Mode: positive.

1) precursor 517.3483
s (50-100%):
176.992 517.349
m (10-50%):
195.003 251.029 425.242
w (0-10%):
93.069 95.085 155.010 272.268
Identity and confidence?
Not annotated. RT = 6.8 min

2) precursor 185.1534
s (50-100%):
55.055 [C4H7+ (C7H14O2 lost)] 69.070 [C5H9+ (C6H12O2 lost)] 83.086 [C6H11+ (C5H10O2 lost)] 97.101 [C7H13+ (C4H8O2 lost)] 107.085 [C8H11+ (C3H10O2 lost)] 149.132 [C11H17+ (2 H2O lost)]
m (10-50%):
57.070 [C4H9+ (C7H12O2 lost)] 67.055 [C5H7+ (C6H14O2 lost)] 71.086 [C5H11+ (C6H10O2 lost)] 79.054 [C6H7+ (C5H14O2 lost)] 81.070 [C6H9+ (C5H12O2 lost)] 93.070 [C7H9+ (C4H12O2 lost)] 95.085 [C7H11+ (C4H10O2 lost)] 97.065 [C6H9O+ (C5H12O lost)] 109.101 [C8H13+ (C3H8O2 lost)] 111.080 [C7H11O+ (C4H10O lost)] 121.101 125.096 [C8H13O+ (C3H8O lost)] 167.143 [C11H19O+ (H2O lost)]
w (0-10%):
69.034 [C4H5O+ (C7H16O lost)] 71.049 [C4H7O+ (C7H14O lost)] 83.049 [C5H7O+ (C6H14O lost)]
Which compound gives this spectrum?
C11H21O2+; most likely C11H20O2 as [M+H]+. No structure assigned. Estimated probability 0.93. RT = 7.0 min

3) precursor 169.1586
s (50-100%):
67.055 [C5H7+ (C6H14O lost)] 81.070 [C6H9+ (C5H12O lost)] 95.085 [C7H11+ (C4H10O lost)]
m (10-50%):
55.055 [C4H7+ (C7H14O lost)] 57.034 [C3H5O+ (C8H16 lost)] 57.070 [C4H9+ (C7H12O lost)] 69.070 [C5H9+ (C6H12O lost)] 71.049 [C4H7O+ (C7H14 lost)] 83.086 [C6H11+ (C5H10O lost)] 107.085 [C8H11+ (C3H10O lost)] 109.101 [C8H13+ (C3H8O lost)] 113.000 123.117 [C9H15+ (C2H6O lost)] 133.101 151.112
w (0-10%):
71.013 79.054 [C6H7+ (C5H14O lost)] 85.065 [C5H9O+ (C6H12 lost)] 91.054 93.070 97.101 [C7H13+ (C4H8O lost)] 105.070
Best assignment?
C11H21O+; most likely C11H20O as [M+H]+. No structure assigned. Estimated probability 0.85. RT = 6.9 min.
Candidates for C11H20O [M+H]+, with the chance of each: 2-undecenal, CCCCCCCCC=CC=O (0.29); something else (0.71)

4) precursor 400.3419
s (50-100%):
85.028 [C4H5O2+]
m (10-50%):
60.081 [C3H10N+]
w (0-10%):
341.270
Best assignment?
Lipid CAR 16:0 (C23H46NO4, [M]+), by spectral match. Branching and the place of the chain on the backbone are not determined. Belongs to acylcarnitine. RT = 6.9 min

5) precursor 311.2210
s (50-100%):
293.211 [C18H29O3+ (H2O lost)]
m (10-50%):
55.055 [C4H7+] 67.055 [C5H7+] 69.070 [C5H9+] 71.086 [C5H11+] 79.054 [C6H7+] 81.070 [C6H9+] 83.086 [C6H11+] 93.070 [C7H9+] 95.086 [C7H11+] 97.101 [C7H13+] 99.080 [C6H11O+] 107.085 [C8H11+] 109.101 [C8H13+] 111.080 [C7H11O+] 121.101 125.096 [C8H13O+ (C10H18O3 lost)] 133.101 139.112 [C9H15O+ (C9H16O3 lost)] 151.112 [C10H15O+ (C8H16O3 lost)] 195.138 [C12H19O2+ (C6H12O2 lost)] 275.200
Best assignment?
Level 3: related to FA 18:3;O, with +O (+15.9949 Da). Formula C18H30O4, [M+H]+. Likely change: an extra oxygen (hydroxylated or oxidized form). The formula is firmer than the structure. RT = 7.2 min

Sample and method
Source given for the study: environmental samples
Mass spectrometer: Q Exactive
Run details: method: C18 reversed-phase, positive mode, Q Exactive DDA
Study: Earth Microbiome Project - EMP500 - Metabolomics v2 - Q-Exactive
